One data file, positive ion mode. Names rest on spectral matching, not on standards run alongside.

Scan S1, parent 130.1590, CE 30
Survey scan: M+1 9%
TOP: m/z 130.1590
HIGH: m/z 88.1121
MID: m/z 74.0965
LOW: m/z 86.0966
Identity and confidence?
Composition C8H20N+; not identified further. Likely class: Organonitrogen compounds. tR 2.7 min.

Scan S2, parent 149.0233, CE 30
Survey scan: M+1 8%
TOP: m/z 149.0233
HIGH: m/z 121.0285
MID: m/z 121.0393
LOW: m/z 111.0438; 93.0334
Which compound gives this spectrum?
Composition C8H5O3+; not identified further. tR 2.7 min.

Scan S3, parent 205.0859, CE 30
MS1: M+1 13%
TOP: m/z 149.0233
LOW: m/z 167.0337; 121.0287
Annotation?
Composition C12H13O3+; not identified further. tR 2.7 min.

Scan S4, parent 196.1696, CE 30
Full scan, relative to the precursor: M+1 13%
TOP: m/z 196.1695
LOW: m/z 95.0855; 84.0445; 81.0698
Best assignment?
Assigned ions: 95.0855 C7H11+, 84.0445 C4H6NO+, 81.0698 C6H9+. Composition C12H22NO+; not identified further. tR 2.7 min.

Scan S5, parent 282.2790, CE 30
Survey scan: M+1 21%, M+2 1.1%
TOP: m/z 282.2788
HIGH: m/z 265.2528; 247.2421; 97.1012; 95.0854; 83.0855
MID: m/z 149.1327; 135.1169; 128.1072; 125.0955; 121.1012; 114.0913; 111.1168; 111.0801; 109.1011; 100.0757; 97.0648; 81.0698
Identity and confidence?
The precursor loses H3N (ammonia) to 265.2528. C18H35NO, seen as [M+H]+: FA 18:1 amide. Class: fatty acid amide. tR 2.7 min.

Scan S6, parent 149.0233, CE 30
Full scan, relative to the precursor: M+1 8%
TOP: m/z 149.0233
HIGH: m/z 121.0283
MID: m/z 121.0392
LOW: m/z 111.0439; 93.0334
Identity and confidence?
Peaks explained: 121.0283 C7H5O2+, 93.0334 C6H5O+. Composition C8H5O3+; not identified further. tR 2.7 min.

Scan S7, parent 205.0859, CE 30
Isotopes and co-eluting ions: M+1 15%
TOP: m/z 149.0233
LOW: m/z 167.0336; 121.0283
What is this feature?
Composition C12H13O3+; not identified further. tR 2.7 min.

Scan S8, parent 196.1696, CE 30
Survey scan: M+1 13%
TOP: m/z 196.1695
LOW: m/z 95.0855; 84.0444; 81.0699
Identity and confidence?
Peaks explained: 95.0855 C7H11+, 84.0444 C4H6NO+, 81.0699 C6H9+. Composition C12H22NO+; not identified further. tR 2.8 min.

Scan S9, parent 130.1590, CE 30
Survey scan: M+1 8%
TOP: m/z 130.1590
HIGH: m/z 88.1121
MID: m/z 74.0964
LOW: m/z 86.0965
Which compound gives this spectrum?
Main product ions: 88.1121 C5H14N+, 74.0964 C4H12N+. Composition C8H20N+; not identified further. Likely class: Organonitrogen compounds. tR 2.8 min.

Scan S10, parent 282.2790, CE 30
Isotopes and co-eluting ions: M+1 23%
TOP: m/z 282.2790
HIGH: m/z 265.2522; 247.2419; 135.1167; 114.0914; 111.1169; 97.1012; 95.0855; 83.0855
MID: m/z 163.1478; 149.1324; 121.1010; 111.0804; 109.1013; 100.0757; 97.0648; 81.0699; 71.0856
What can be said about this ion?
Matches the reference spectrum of FA 18:1 amide: C18H35NO, ion [M+H]+. Belongs to fatty acid amide. tR 2.8 min.

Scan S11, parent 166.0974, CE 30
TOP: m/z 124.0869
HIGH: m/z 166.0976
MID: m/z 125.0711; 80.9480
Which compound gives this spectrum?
Likely formula C8H11N3O ([M+H]+, ion C8H12N3O+). Likely class: Organonitrogen compounds. tR 2.8 min.

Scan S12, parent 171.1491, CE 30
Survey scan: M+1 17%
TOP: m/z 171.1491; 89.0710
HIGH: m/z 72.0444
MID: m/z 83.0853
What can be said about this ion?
Likely formula C9H18N2O ([M+H]+, ion C9H19N2O+). tR 2.8 min.
Ranked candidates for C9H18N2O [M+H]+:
3-Cyclohexyl-1,1-dimethylurea, CN(C)C(=O)NC1CCCCC1, p=0.23
something else, p=0.77

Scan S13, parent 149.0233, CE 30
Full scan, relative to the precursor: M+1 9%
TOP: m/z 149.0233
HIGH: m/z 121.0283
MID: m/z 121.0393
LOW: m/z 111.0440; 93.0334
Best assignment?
Fragment formulas: 121.0283 C7H5O2+, 93.0334 C6H5O+. Composition C8H5O3+; not identified further. tR 2.8 min.

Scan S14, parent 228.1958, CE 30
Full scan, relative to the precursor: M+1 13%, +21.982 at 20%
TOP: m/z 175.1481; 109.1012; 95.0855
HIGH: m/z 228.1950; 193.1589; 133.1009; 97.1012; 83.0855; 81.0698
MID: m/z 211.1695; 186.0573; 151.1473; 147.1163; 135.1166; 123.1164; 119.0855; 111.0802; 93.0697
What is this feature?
Composition C13H26NO2+; not identified further. Likely class: Fatty Acyls. tR 2.8 min.

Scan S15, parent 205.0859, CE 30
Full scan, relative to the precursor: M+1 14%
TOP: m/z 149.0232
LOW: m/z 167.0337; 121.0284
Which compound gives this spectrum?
Composition C12H13O3+; not identified further. tR 2.8 min.

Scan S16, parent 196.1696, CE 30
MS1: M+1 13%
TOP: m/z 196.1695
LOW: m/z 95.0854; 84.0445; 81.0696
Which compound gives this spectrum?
Fragment formulas: 95.0854 C7H11+, 84.0445 C4H6NO+, 81.0696 C6H9+. Composition C12H22NO+; not identified further. tR 2.8 min.

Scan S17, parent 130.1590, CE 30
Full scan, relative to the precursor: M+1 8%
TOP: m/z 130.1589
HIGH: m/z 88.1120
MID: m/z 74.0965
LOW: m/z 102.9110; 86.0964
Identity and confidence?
Main product ions: 88.1120 C5H14N+, 74.0965 C4H12N+. Composition C8H20N+; not identified further. Likely class: Organonitrogen compounds. tR 2.8 min.

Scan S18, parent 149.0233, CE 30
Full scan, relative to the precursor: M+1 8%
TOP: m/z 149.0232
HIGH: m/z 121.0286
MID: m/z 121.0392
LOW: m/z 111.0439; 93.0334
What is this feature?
Composition C8H5O3+; not identified further. tR 2.8 min.

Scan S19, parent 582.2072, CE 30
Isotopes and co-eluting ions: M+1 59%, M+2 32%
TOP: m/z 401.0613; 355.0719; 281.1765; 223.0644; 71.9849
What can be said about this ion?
Unknown. tR 2.8 min.

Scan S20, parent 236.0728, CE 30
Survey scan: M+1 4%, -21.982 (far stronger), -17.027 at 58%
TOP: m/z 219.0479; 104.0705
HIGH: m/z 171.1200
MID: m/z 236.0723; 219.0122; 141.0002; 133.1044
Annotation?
Unknown. tR 2.8 min.

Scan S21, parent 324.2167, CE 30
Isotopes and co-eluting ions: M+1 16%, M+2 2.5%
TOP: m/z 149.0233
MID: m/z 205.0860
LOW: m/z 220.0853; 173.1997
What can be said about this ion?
Composition C18H30NO4+; not identified further. Likely class: Benzene and substituted derivatives. tR 2.8 min.

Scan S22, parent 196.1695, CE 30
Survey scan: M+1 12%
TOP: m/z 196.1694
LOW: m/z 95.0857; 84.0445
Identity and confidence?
Composition C12H22NO+; not identified further. tR 2.8 min.

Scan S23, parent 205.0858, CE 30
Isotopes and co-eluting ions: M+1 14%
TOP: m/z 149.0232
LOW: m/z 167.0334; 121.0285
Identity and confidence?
Composition C12H13O3+; not identified further. tR 2.8 min.

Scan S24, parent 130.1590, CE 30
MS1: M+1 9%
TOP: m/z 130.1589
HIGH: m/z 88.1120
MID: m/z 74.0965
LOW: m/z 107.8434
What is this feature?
Composition C8H20N+; not identified further. Likely class: Organonitrogen compounds. tR 2.8 min.

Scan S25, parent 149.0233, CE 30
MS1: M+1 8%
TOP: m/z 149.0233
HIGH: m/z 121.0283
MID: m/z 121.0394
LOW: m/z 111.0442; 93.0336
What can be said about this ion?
Fragment formulas: 121.0283 C7H5O2+, 93.0336 C6H5O+. Composition C8H5O3+; not identified further. tR 2.8 min.

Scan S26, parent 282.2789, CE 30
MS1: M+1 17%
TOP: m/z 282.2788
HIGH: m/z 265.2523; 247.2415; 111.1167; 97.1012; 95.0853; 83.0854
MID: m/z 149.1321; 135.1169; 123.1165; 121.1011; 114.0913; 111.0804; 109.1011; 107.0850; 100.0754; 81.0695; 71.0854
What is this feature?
The precursor loses H3N (ammonia) to 265.2523. C18H35NO, seen as [M+H]+: FA 18:1 amide. Class: fatty acid amide. tR 2.9 min.

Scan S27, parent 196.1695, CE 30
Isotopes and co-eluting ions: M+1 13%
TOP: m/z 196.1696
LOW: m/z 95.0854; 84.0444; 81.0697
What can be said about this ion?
Composition C12H22NO+; not identified further. tR 2.9 min.

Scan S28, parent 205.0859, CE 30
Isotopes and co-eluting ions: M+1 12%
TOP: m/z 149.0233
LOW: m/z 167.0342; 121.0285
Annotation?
Composition C12H13O3+; not identified further. tR 2.9 min.

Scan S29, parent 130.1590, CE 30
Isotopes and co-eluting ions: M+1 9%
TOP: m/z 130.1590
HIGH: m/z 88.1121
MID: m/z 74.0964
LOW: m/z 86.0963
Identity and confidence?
Composition C8H20N+; not identified further. Likely class: Organonitrogen compounds. tR 2.9 min.

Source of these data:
Species: Homo sapiens
Mass spectrometer: Thermo Q Exactive HF hybrid Orbitrap
Material: iPSC-derived cardiomyocytes
Genotype: HADHA mutant
Mass range: lowmz
Time: 6 days
Method: reversed phase C18, positive mode
Treatment: fatty acid supplementation
Study: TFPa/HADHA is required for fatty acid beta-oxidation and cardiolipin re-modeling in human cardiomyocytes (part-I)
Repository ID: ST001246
